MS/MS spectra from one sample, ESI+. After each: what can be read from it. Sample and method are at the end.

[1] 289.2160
[81.0705:24] C6H9+;[85.1017:23] C6H13+;[89.0602:97];[91.0557:22];[95.0860:24] C7H11+;[105.0703:40] C8H9+;[119.0858:48] C9H11+;[133.0862:20];[133.1012:55] C10H13+;[145.1010:19] C11H13+;[147.1167:28] C11H15+;[151.0985:26];[159.1190:21];[289.2157:100] C19H29O2+ precursor
Interpretation: Composition C19H29O2+; not identified further. Retention time: 315 s.

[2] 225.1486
[79.0549:69] C6H7+;[81.0705:33] C6H9+;[83.0497:22] C5H7O+;[91.0547:45] C7H7+;[93.0704:100] C7H9+;[95.0496:20] C6H7O+;[95.0860:21] C7H11+;[105.0703:33] C8H9+;[107.0859:22] C8H11+;[119.0858:20] C9H11+;[129.0700:16] C10H9+;[147.1168:69] C11H15+;[161.1324:15] C12H17+;[171.1168:37] C13H15+
Interpretation: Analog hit: Brassylic acid | O=C(O)CCCCCCCCCCCC(=O)O | [M+H-H2O]+ | delta -2.0157 | -H2. (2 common, 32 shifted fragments) That gives C13H21O3+. The link is tentative. Retention time: 259 s.

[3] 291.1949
[81.0705:9] C6H9+;[93.0704:7] C7H9+;[97.1017:5];[105.0703:7] C8H9+;[107.0860:6] C8H11+;[119.0858:8] C9H11+;[131.0856:8] C10H11+;[133.1012:6] C10H13+;[145.1012:7] C11H13+;[147.0805:6] C10H11O+;[147.1189:5];[273.1848:7] C18H25O2+;[275.2004:26];[291.1953:100] C18H27O3+ precursor
Interpretation: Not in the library, but it fragments like 8-[3-oxo-2-[(E)-pent-2-enyl]cyclopenten-1-yl]octanoic acid (CCC=CCC1=C(CCCCCCCC(=O)O)CCC1=O) offset by -2.0157 = -H2. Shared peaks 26, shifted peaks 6. Likely C18H26O3, observed as [M+H]+. The scaffold is a hypothesis. Retention time: 300 s.

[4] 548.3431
[93.0704:29] C7H9+;[105.0715:25];[107.0858:25] C8H11+;[119.0860:29] C9H11+;[121.1014:33] C9H13+;[133.1012:33] C10H13+;[135.1170:39] C10H15+;[147.1168:44] C11H15+;[149.1324:30] C11H17+;[161.1325:35] C12H17+;[241.1950:37] C18H25+;[259.2057:100] C18H27O+;[351.2528:95] C21H35O4+;[352.2630:26] C24H34NO+
Interpretation: Composition C27H50NO10+; not identified further. Retention time: 260 s.

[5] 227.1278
[79.0549:5] C6H7+;[81.0705:19] C6H9+;[83.0861:100] C6H11+;[84.0894:8];[90.9781:4];[93.0704:14] C7H9+;[95.0860:9] C7H11+;[107.0860:9] C8H11+;[109.1016:4] C8H13+;[121.1013:5] C9H13+;[135.1169:7] C10H15+;[149.1325:16] C11H17+;[159.1191:8];[195.1380:5]
Interpretation: Ion C12H19O4+, likely [M+H]+ of C12H18O4; structure open. Retention time: 300 s.

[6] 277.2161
[79.0548:55] C6H7+;[81.0704:33] C6H9+;[91.0547:16] C7H7+;[93.0703:100] C7H9+;[95.0860:30] C7H11+;[105.0702:13] C8H9+;[107.0859:63] C8H11+;[109.1015:19] C8H13+;[119.0857:13] C9H11+;[121.1013:65] C9H13+;[133.1012:19] C10H13+;[135.1168:80] C10H15+;[149.1324:33] C11H17+;[277.2161:58] C18H29O2+ precursor
Interpretation: Composition C18H29O2+; not identified further. Retention time: 309 s.

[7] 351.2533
[81.0705:41] C6H9+;[93.0704:68] C7H9+;[95.0860:33] C7H11+;[105.0715:34];[107.0859:41] C8H11+;[119.0872:36];[121.1029:49];[133.1014:42] C10H13+;[135.1171:35] C10H15+;[147.1169:49] C11H15+;[149.1345:33];[161.1325:34] C12H17+;[241.1956:40] C18H25+;[259.2060:100] C18H27O+
Interpretation: Composition C21H35O4+; not identified further. Retention time: 242 s.

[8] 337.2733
[79.0549:13] C6H7+;[81.0705:57] C6H9+;[83.0861:24] C6H11+;[93.0704:20] C7H9+;[95.0860:53] C7H11+;[97.1016:17] C7H13+;[105.0703:9] C8H9+;[107.0858:14] C8H11+;[109.1015:30] C8H13+;[121.1013:15] C9H13+;[123.1170:14] C9H15+;[133.1013:13] C10H13+;[303.2313:13] C20H31O2+;[337.2734:100] C21H37O3+ precursor
Interpretation: Composition C21H37O3+; not identified further. Retention time: 320 s.

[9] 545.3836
[79.0548:42] C6H7+;[81.0341:53] C5H5O+;[81.0704:52] C6H9+;[83.0861:35] C6H11+;[91.0547:34] C7H7+;[93.0703:56] C7H9+;[95.0496:32] C6H7O+;[95.0860:41] C7H11+;[107.0858:37] C8H11+;[119.0857:33] C9H11+;[121.1014:40] C9H13+;[193.1222:68] C12H17O2+;[211.1327:57] C12H19O3+;[545.3834:100] C33H53O6+ precursor
Interpretation: Composition C33H53O6+; not identified further. Retention time: 323 s.

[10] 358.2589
[81.0705:47] C6H9+;[83.0861:14] C6H11+;[97.1017:40] C7H13+;[107.0860:14] C8H11+;[111.0443:30] C6H7O2+;[119.0858:22] C9H11+;[123.0808:32] C8H11O+;[125.0962:44] C8H13O+;[137.0978:36];[189.1121:38] C9H17O4+;[211.1327:15] C12H19O3+;[273.1848:35] C18H25O2+;[291.1952:100] C18H27O3+;[292.1982:23]
Interpretation: Ion C19H36NO5+, likely [M+NH4]+ of C19H32O5; structure open. Retention time: 267 s.

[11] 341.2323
[81.0705:40] C6H9+;[83.0861:17] C6H11+;[97.1017:50] C7H13+;[107.0859:19] C8H11+;[111.0443:32] C6H7O2+;[119.0858:16] C9H11+;[123.0806:49] C8H11O+;[125.0962:70] C8H13O+;[137.0961:34] C9H13O+;[163.1117:15] C11H15O+;[189.1121:63] C9H17O4+;[273.1847:33] C18H25O2+;[291.1951:100] C18H27O3+;[292.1986:25]
Interpretation: Composition C19H33O5+; not identified further. Retention time: 268 s.

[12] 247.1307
[81.0709:3] C6H9+;[87.0446:45] C4H7O2+;[93.0710:3] C7H9+;[101.0601:24] C5H9O2+;[107.0863:3] C8H11+;[111.0452:4] C6H7O2+;[119.0871:2];[124.0870:22];[133.0663:2];[158.0823:3];[172.0969:21];[186.1149:12];[187.1187:3];[247.1304:100] C13H20NaO3+ precursor
Interpretation: Composition C13H20NaO3+; not identified further. Another ion of the same compound would help confirm this. Retention time: 258 s.

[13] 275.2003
[79.0548:19] C6H7+;[81.0704:37] C6H9+;[91.0547:29] C7H7+;[93.0703:28] C7H9+;[95.0860:21] C7H11+;[105.0702:66] C8H9+;[107.0858:23] C8H11+;[119.0857:42] C9H11+;[131.0855:17] C10H11+;[133.1012:64] C10H13+;[145.1012:19] C11H13+;[147.1168:29] C11H15+;[172.0967:25];[275.2002:100] C18H27O2+ precursor
Interpretation: Composition C18H27O2+; not identified further. Retention time: 312 s.

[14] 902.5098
[81.0705:24] C6H9+;[93.0704:22] C7H9+;[95.0860:23] C7H11+;[107.0859:19] C8H11+;[135.1169:25] C10H15+;[145.1012:20] C11H13+;[163.1117:32] C11H15O+;[227.1275:19] C12H19O4+;[261.2213:19] C18H29O+;[283.1537:100] C15H23O5+;[335.2577:92] C21H35O3+;[336.2611:20];[543.3677:54] C33H51O6+;[544.3709:24]
Interpretation: Composition C45H76NO17+; not identified further. Retention time: 318 s.

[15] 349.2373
[79.0549:41] C6H7+;[81.0705:100] C6H9+;[91.0548:43] C7H7+;[93.0704:58] C7H9+;[95.0870:56];[105.0702:65] C8H9+;[107.0859:38] C8H11+;[109.0651:48] C7H9O+;[119.0857:81] C9H11+;[133.1013:84] C10H13+;[145.1013:41] C11H13+;[147.1167:55] C11H15+;[259.2054:69];[275.2003:68] C18H27O2+
Interpretation: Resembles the [M+H-2H2O]+ spectrum of FA 18:2;O3 (m/z 293.2111); the precursor differs by +C3H4O. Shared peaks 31, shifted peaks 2. Ion formula C21H33O4+. The formula is firmer than the structure. Retention time: 264 s.

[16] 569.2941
[259.0828:3];[321.1736:2];[331.1038:2];[453.2160:2];[471.2289:3];[483.1239:3];[483.2198:100] C22H36NaO10+;[484.2231:27];[485.2230:4];[551.2831:7] C27H44NaO10+;[552.2875:4];[569.2917:12] C27H46NaO11+ precursor
Interpretation: Ion C27H46NaO11+, likely [M+Na]+ of C27H46O11; structure open. Retention time: 267 s.

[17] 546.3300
[81.0704:17] C6H9+;[91.0557:11];[95.0860:12] C7H11+;[105.0702:19] C8H9+;[119.0858:17] C9H11+;[133.1012:26] C10H13+;[145.1015:11] C11H13+;[147.1168:18] C11H15+;[179.1437:11] C12H19O+;[259.2050:22] C18H27O+;[275.2005:37] C18H27O2+;[349.2371:100] C21H33O4+;[350.2402:32];[351.2520:24]
Interpretation: Ion C27H48NO10+, likely [M+NH4]+ of C27H44O10; structure open. Retention time: 264 s.

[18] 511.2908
[81.0704:54] C6H9+;[93.0705:43] C7H9+;[105.0703:71] C8H9+;[107.0859:40] C8H11+;[119.0857:65] C9H11+;[131.0858:40] C10H11+;[133.1012:80] C10H13+;[147.1168:51] C11H15+;[159.1167:48] C12H15+;[161.1325:37] C12H17+;[259.2056:78] C18H27O+;[275.2003:100] C18H27O2+;[349.2367:59] C21H33O4+;[351.2526:58] C21H35O4+
Interpretation: Composition C27H43O9+; not identified further. Retention time: 265 s.

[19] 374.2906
[81.0705:61] C6H9+;[93.0704:42] C7H9+;[95.0860:44] C7H11+;[107.0859:81] C8H11+;[109.1014:52] C8H13+;[125.0978:63];[155.1089:37];[159.1169:67] C12H15+;[173.1175:98] C9H17O3+;[177.1273:59] C12H17O+;[187.1328:72] C10H19O3+;[203.1309:36] C13H17NO+•;[241.1797:100] C14H25O3+;[275.2001:84] C18H27O2+
Interpretation: Composition C20H40NO5+; not identified further. Retention time: 292 s.

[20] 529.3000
[81.0714:11];[105.0702:12] C8H9+;[119.0874:9];[131.0860:11] C10H11+;[133.1030:10];[145.1033:9];[147.1186:9];[159.1191:8];[257.1939:15];[275.2004:77] C18H27O2+;[276.2038:18];[293.2122:12] C18H29O3+;[349.2373:100] C21H33O4+;[350.2405:29]
Interpretation: Composition C27H45O10+; not identified further. Another ion of the same compound would help confirm this. Retention time: 244 s.

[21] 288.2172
[81.0705:22] C6H9+;[83.0497:41] C5H7O+;[83.0871:5];[87.0450:5] C4H7O2+;[90.9771:61];[95.0869:15];[123.1170:100] C9H15+;[124.1217:12];[159.0226:14];[181.1610:5];[209.1577:16];[215.0871:19];[220.9375:19];[273.1734:6]
Interpretation: Ion C15H30NO4+, likely [M+NH4]+ of C15H26O4; structure open. Retention time: 252 s.

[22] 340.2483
[81.0704:32] C6H9+;[91.0547:17] C7H7+;[93.0704:20] C7H9+;[95.0860:20] C7H11+;[105.0703:17] C8H9+;[107.0858:32] C8H11+;[109.1015:42] C8H13+;[121.1013:13] C9H13+;[123.1170:20] C9H15+;[133.1013:100] C10H13+;[151.1118:89] C10H15O+;[183.1380:21] C11H19O2+;[291.1952:14] C18H27O3+;[301.1408:96]
Interpretation: Ion C19H34NO4+, likely [M+NH4]+ of C19H30O4; structure open. Retention time: 326 s.

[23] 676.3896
[81.0349:27];[81.0705:38] C6H9+;[83.0863:34] C6H11+;[93.0705:29] C7H9+;[121.1013:29] C9H13+;[149.1345:38];[193.1222:69] C12H17O2+;[211.1328:68] C12H19O3+;[267.1632:43] C18H21NO+•;[269.1747:96] C15H25O4+;[285.1696:44] C15H25O5+;[461.2889:67];[479.3005:100] C27H43O7+;[480.3035:33]
Interpretation: Composition C33H58NO13+; not identified further. Retention time: 260 s.

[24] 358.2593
[79.0549:53] C6H7+;[81.0705:100] C6H9+;[83.0869:50];[93.0704:73] C7H9+;[95.0496:49] C6H7O+;[95.0860:92] C7H11+;[107.0858:56] C8H11+;[109.1015:59] C8H13+;[111.0807:46] C7H11O+;[119.0859:46] C9H11+;[121.1014:96] C9H13+;[133.1013:78] C10H13+;[149.0960:54] C10H13O+;[156.0365:47]
Interpretation: Composition C19H36NO5+; not identified further. Retention time: 302 s.

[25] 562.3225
[81.0705:20] C6H9+;[91.0556:14];[105.0701:14] C8H9+;[107.0860:20] C8H11+;[109.1027:24];[133.1012:61] C10H13+;[151.1118:40] C10H15O+;[253.1432:100] C14H21O4+;[254.1472:20];[271.1586:13];[273.1848:20] C18H25O2+;[291.1963:13] C18H27O3+;[365.2320:70] C21H33O5+;[366.2354:23]
Interpretation: Ion C27H48NO11+, likely [M+NH4]+ of C27H44O11; structure open. Retention time: 261 s.

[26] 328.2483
[79.0548:14] C6H7+;[81.0705:16] C6H9+;[83.0861:13] C6H11+;[97.1016:43] C7H13+;[105.0703:12] C8H9+;[107.0858:78] C8H11+;[125.0962:71] C8H13O+;[133.1014:13] C10H13+;[145.1030:12];[149.0981:12];[171.1040:17] C12H13N+•;[189.1121:100] C9H17O4+;[275.2003:87] C18H27O2+;[276.2086:23] C18H28O2+•
Interpretation: Ion C18H34NO4+, likely [M+NH4]+ of C18H30O4; structure open. Retention time: 269 s.

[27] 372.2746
[81.0705:48] C6H9+;[83.0869:31];[97.1016:65] C7H13+;[107.0859:39] C8H11+;[123.0821:37];[125.0962:90] C8H13O+;[135.0806:29] C9H11O+;[137.0979:53];[193.1224:100] C12H17O2+;[203.1277:63] C10H19O4+;[225.1483:69] C13H21O3+;[273.1895:35];[291.1956:78] C18H27O3+;[305.2101:32]
Interpretation: Ion C20H38NO5+, likely [M+NH4]+ of C20H34O5; structure open. Retention time: 307 s.

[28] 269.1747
[79.0550:37] C6H7+;[81.0705:100] C6H9+;[91.0558:25];[93.0704:72] C7H9+;[95.0861:35] C7H11+;[97.0664:27];[107.0859:47] C8H11+;[121.1014:28] C9H13+;[133.1028:27];[135.1187:28];[149.1326:86] C11H17+;[159.1170:64] C12H15+;[177.1301:33];[269.1753:89] C15H25O4+ precursor
Interpretation: Composition C15H25O4+; not identified further. Retention time: 233 s.

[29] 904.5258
[81.0341:37] C5H5O+;[81.0705:30] C6H9+;[83.0861:23] C6H11+;[93.0704:24] C7H9+;[95.0495:19] C6H7O+;[95.0860:27] C7H11+;[175.1118:21] C12H15O+;[193.1223:72] C12H17O2+;[211.1328:93] C12H19O3+;[285.1694:84] C15H25O5+;[335.2578:97] C21H35O3+;[336.2612:23];[545.3834:100] C33H53O6+;[546.3869:41]
Interpretation: Ion C45H78NO17+, likely [M+NH4]+ of C45H74O17; structure open. Retention time: 311 s.

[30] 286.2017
[81.0714:27];[83.0498:44] C5H7O+;[83.0866:9] C6H11+;[93.0709:10] C7H9+;[95.0867:9] C7H11+;[107.0869:7];[111.0819:5];[123.1169:100] C9H15+;[153.1293:5];[159.0228:27];[175.0175:21];[215.0836:36];[223.1709:6];[225.2336:5]
Interpretation: Ion C15H28NO4+, likely [M+NH4]+ of C15H24O4; structure open. Retention time: 255 s.

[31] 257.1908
[93.0704:26] C7H9+;[95.0861:24] C7H11+;[107.0859:23] C8H11+;[109.1015:18] C8H13+;[119.0857:24] C9H11+;[121.1013:100] C9H13+;[133.1029:19];[135.0805:47] C9H11O+;[137.0963:19] C9H13O+;[145.1012:24] C11H13+;[157.1011:19] C12H13+;[173.1351:25];[199.1484:40] C15H19+;[257.1898:92] C18H25O+ precursor
Interpretation: Composition C18H25O+; not identified further. Class: Prenol lipids. Retention time: 277 s.

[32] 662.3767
[81.0350:31];[81.0714:13];[83.0865:16] C6H11+;[93.0713:27];[135.1170:57] C10H15+;[181.1250:21];[193.1225:48] C12H17O2+;[211.1362:53] C15H17N+•;[255.1589:100] C14H23O4+;[267.1632:28] C18H21NO+•;[285.1703:42] C15H25O5+;[447.2744:69];[465.2852:99] C26H41O7+;[466.2975:29] C29H40NO4+
Interpretation: Composition C32H56NO13+; not identified further. Retention time: 248 s.

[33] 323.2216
[81.0705:35] C6H9+;[85.0662:20];[93.0714:16];[95.0496:39] C6H7O+;[107.0871:16];[109.0651:32] C7H9O+;[111.0444:22] C6H7O2+;[113.0600:100] C6H9O2+;[123.0806:17] C8H11O+;[125.0963:19] C8H13O+;[135.0806:31] C9H11O+;[163.1117:20] C11H15O+;[273.1846:30] C18H25O2+;[291.1953:65] C18H27O3+
Interpretation: Composition C19H31O4+; not identified further. Retention time: 305 s.

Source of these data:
Organism or sample type: Zea mays
Mass spectrometer: Q-Exactive
Health: healthy
Method: Q-Exactive LC-MS/MS
Study: 3D-Maize I
Accession: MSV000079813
